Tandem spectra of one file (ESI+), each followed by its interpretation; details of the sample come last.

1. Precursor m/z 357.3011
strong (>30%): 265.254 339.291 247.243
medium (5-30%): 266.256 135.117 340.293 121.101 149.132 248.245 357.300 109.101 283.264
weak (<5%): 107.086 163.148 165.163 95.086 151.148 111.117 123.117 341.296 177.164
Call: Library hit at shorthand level: MG 18:1 | C21H40O4 | [M+H]+. tR 9.3 min.
Peak assignments: 95.086 = C7H11+; 107.086 = C8H11+; 109.101 = C8H13+; 111.117 = C8H15+; 121.101 = C9H13+; 123.117 = C9H15+; 135.117 = C10H15+; 149.132 = C11H17+; 151.148 = C11H19+; 163.148 = C12H19+; 165.163 = C12H21+; 177.164 = C13H21+; 247.243 = C18H31+; 265.254 = C18H33O+ loss of C3H8O3; 283.264 = C18H35O2+ loss of C3H6O2; 339.291 = C21H39O3+ loss of H2O; 357.300 = precursor

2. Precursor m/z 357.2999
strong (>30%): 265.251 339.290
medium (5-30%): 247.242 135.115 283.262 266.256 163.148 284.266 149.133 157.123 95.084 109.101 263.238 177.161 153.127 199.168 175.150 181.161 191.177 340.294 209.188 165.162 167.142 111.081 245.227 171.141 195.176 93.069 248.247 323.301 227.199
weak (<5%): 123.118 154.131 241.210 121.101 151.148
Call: Tentative: MG 18:1 (C21H40O4, [M+H]+). The chain is known only by its carbons and double bonds. tR 9.9 min.
Peak assignments: 93.069 = C7H9+; 109.101 = C8H13+; 111.081 = C7H11O+; 121.101 = C9H13+; 151.148 = C11H19+; 153.127 = C10H17O+; 157.123 = C9H17O2+; 163.148 = C12H19+; 199.168 = C12H23O2+; 227.199 = C14H27O2+; 247.242 = C18H31+; 265.251 = C18H33O+ loss of C3H8O3; 283.262 = C18H35O2+ loss of C3H6O2; 339.290 = C21H39O3+ loss of H2O

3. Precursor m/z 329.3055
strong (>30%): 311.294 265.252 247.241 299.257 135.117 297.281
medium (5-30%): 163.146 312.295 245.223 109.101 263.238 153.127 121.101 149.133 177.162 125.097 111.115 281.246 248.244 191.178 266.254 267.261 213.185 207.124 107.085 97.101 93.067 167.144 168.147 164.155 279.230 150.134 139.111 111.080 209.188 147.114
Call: Ion C20H41O3+, likely [M+H]+ of C20H40O3; structure open. Estimated probability 0.94. tR 10.0 min.
Peak assignments: 97.101 = C7H13+; 107.085 = C8H11+; 109.101 = C8H13+; 111.080 = C7H11O+; 121.101 = C9H13+; 135.117 = C10H15+; 139.111 = C9H15O+; 149.133 = C11H17+; 153.127 = C10H17O+; 167.144 = C11H19O+; 213.185 = C13H25O2+; 247.241 = C18H31+ loss of C2H10O3; 263.238 = C18H31O+ loss of C2H10O2; 265.252 = C18H33O+ loss of C2H8O2; 281.246 = C18H33O2+ loss of C2H8O; 299.257 = C18H35O3+ loss of C2H6; 311.294 = C20H39O2+ loss of H2O
Candidates for C20H40O3 [M+H]+, with the chance of each: ethyl 12-hydroxyoctadecanoate, CCCCCCC(O)CCCCCCCCCCC(=O)OCC (9%); ethyl 10-hydroxyoctadecanoate, CCCCCCCCC(O)CCCCCCCCC(=O)OCC (7%); ethyl 9-hydroxyoctadecanoate, CCCCCCCCCC(O)CCCCCCCC(=O)OCC (6%); not listed (78%)

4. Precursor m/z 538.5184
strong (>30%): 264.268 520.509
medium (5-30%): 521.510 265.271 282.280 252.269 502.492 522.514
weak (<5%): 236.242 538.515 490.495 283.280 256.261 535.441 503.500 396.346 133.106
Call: Lipid: Cer 18:1;O2/16:0 (C34H67NO3, [M+H]+). tR 10.1 min.
Peak assignments: 252.269 = C17H34N+; 264.268 = C18H34N+; 282.280 = C18H36NO+; 520.509 = C34H66NO2+ loss of H2O; 538.515 = precursor

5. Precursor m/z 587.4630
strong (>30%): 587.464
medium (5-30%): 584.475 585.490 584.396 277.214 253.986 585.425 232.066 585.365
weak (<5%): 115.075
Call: Unassigned. tR 10.1 min.

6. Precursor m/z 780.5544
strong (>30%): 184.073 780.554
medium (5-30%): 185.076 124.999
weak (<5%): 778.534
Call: [M+H]+ of PC 36:5, C44H78NO8P (rule-based lipid annotation). tR 10.2 min.
Peak assignments: 124.999 = C2H6O4P+; 184.073 = C5H15NO4P+; 780.554 = precursor

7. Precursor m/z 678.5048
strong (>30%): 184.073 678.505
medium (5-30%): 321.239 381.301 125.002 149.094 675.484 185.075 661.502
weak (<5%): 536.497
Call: phosphatidylcholine; PC 28:0; C36H72NO8P; [M+H]+. Only the total of carbons and double bonds is known. tR 10.2 min.
Peak assignments: 184.073 = C5H15NO4P+; 381.301 = C23H41O4+; 678.505 = precursor

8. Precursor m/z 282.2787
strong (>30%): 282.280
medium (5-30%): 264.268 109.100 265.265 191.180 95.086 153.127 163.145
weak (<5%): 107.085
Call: Ion C18H36NO+, likely [M+H]+ of C18H35NO; structure open. Estimated probability 0.94. tR 10.5 min.
Peak assignments: 95.086 = C7H11+; 107.085 = C8H11+; 153.127 = C10H17O+; 264.268 = C18H34N+ loss of H2O; 282.280 = precursor

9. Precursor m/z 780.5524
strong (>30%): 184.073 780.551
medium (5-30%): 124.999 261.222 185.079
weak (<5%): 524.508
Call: Lipid: PC 36:5 (C44H78NO8P, [M+H]+). Sum composition; the individual chains are not resolved. tR 10.7 min.
Peak assignments: 124.999 = C2H6O4P+; 184.073 = C5H15NO4P+; 261.222 = C18H29O+; 780.551 = precursor

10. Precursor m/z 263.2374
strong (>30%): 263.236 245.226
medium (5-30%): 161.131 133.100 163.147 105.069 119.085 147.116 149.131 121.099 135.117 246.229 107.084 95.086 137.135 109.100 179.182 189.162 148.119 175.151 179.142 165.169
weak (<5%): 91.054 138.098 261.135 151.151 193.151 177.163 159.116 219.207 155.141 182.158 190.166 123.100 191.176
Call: Composition C18H31O+; not identified further. Class: Fatty Acyls. May be an in-source fragment. Estimated probability 1.00. tR 10.8 min.
Peak assignments: 91.054 = C7H7+; 95.086 = C7H11+; 105.069 = C8H9+; 109.100 = C8H13+; 119.085 = C9H11+; 133.100 = C10H13+; 135.117 = C10H15+; 149.131 = C11H17+; 161.131 = C12H17+; 177.163 = C13H21+ loss of C5H10O; 179.142 = C12H19O+ loss of C6H12; 245.226 = C18H29+ loss of H2O; 263.236 = precursor

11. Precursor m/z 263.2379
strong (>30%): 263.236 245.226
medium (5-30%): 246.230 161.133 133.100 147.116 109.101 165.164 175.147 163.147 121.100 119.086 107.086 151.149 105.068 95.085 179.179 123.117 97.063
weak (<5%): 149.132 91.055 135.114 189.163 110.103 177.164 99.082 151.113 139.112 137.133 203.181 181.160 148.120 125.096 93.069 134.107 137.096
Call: Composition C18H31O+; not identified further. Class: Fatty Acyls. May be an in-source fragment. Estimated probability 1.00. tR 10.9 min.
Peak assignments: 91.055 = C7H7+; 93.069 = C7H9+; 95.085 = C7H11+; 107.086 = C8H11+; 109.101 = C8H13+; 119.086 = C9H11+; 121.100 = C9H13+; 123.117 = C9H15+; 125.096 = C8H13O+; 137.096 = C9H13O+; 137.133 = C10H17+; 139.112 = C9H15O+; 147.116 = C11H15+; 149.132 = C11H17+; 161.133 = C12H17+; 165.164 = C12H21+ loss of C6H10O; 175.147 = C13H19+ loss of C5H12O; 177.164 = C13H21+ loss of C5H10O; 179.179 = C13H23+ loss of C5H8O; 189.163 = C14H21+ loss of C4H10O; 245.226 = C18H29+ loss of H2O; 263.236 = precursor

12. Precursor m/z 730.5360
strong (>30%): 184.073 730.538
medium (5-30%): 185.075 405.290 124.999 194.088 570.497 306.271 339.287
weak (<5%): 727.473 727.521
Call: Lipid: PC 32:2 (C40H76NO8P, [M+H]+). tR 11.0 min.
Peak assignments: 124.999 = C2H6O4P+; 184.073 = C5H15NO4P+; 570.497 = C34H69NO3P+; 730.538 = precursor

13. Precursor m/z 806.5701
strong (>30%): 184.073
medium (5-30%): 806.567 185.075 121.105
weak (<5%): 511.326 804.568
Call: PC 38:6, C46H80NO8P, [M+H]+; phosphatidylcholine by its class-specific fragments. Only the total of carbons and double bonds is known. tR 11.3 min.
Peak assignments: 184.073 = C5H15NO4P+; 806.567 = precursor

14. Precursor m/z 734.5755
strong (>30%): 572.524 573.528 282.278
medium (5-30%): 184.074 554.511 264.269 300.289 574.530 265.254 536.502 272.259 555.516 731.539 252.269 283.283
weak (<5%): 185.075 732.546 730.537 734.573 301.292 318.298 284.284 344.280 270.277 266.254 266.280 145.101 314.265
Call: Ion C40H80NO10+, likely [M+H]+ of C40H79NO10; structure open. Class: Sphingolipids. Estimated probability 0.98. tR 11.4 min.
Peak assignments: 184.074 = C9H12O4+•; 252.269 = C17H34N+; 264.269 = C18H34N+; 265.254 = C18H33O+; 272.259 = C16H34NO2+; 282.278 = C18H36NO+; 300.289 = C18H38NO2+; 536.502 = C34H66NO3+; 554.511 = C34H68NO4+; 572.524 = C34H70NO5+; 734.573 = precursor

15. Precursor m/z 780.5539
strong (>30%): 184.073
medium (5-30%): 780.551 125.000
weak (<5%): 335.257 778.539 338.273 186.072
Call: Level 3: PC 36:5 | C44H78NO8P | [M+H]+. tR 11.4 min.
Peak assignments: 125.000 = C2H6O4P+; 184.073 = C5H15NO4P+; 335.257 = C21H35O3+; 780.551 = precursor

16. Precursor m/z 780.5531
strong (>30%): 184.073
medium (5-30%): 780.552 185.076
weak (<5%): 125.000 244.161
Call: Level 3: PC 36:5 | C44H78NO8P | [M+H]+. tR 11.4 min.
Peak assignments: 184.073 = C5H15NO4P+; 780.552 = precursor

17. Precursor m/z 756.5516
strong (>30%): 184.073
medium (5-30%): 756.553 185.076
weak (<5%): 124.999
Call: Fragments are those of a phosphatidylcholine. Mass fits PC 34:3, C42H78NO8P, as [M+H]+. tR 11.5 min.
Peak assignments: 124.999 = C2H6O4P+; 184.073 = C5H15NO4P+; 756.553 = precursor

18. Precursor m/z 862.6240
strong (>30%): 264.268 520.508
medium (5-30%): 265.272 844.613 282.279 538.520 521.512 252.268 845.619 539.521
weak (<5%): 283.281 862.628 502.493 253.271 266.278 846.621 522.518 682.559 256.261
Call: Hex2Cer 18:1;O2/16:0, C46H87NO13, [M+H]+ (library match). tR 11.6 min.
Peak assignments: 252.268 = C17H34N+; 264.268 = C18H34N+; 282.279 = C18H36NO+; 520.508 = C34H66NO2+; 538.520 = C34H68NO3+; 682.559 = C40H76NO7+; 844.613 = C46H86NO12+ loss of H2O; 862.628 = precursor

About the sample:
Organism: Homo sapiens
Acquired on: maXis
Study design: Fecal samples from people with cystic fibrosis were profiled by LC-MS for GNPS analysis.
Run details: material: feces; clinical group: cystic fibrosis
Data set: CF Fecal study
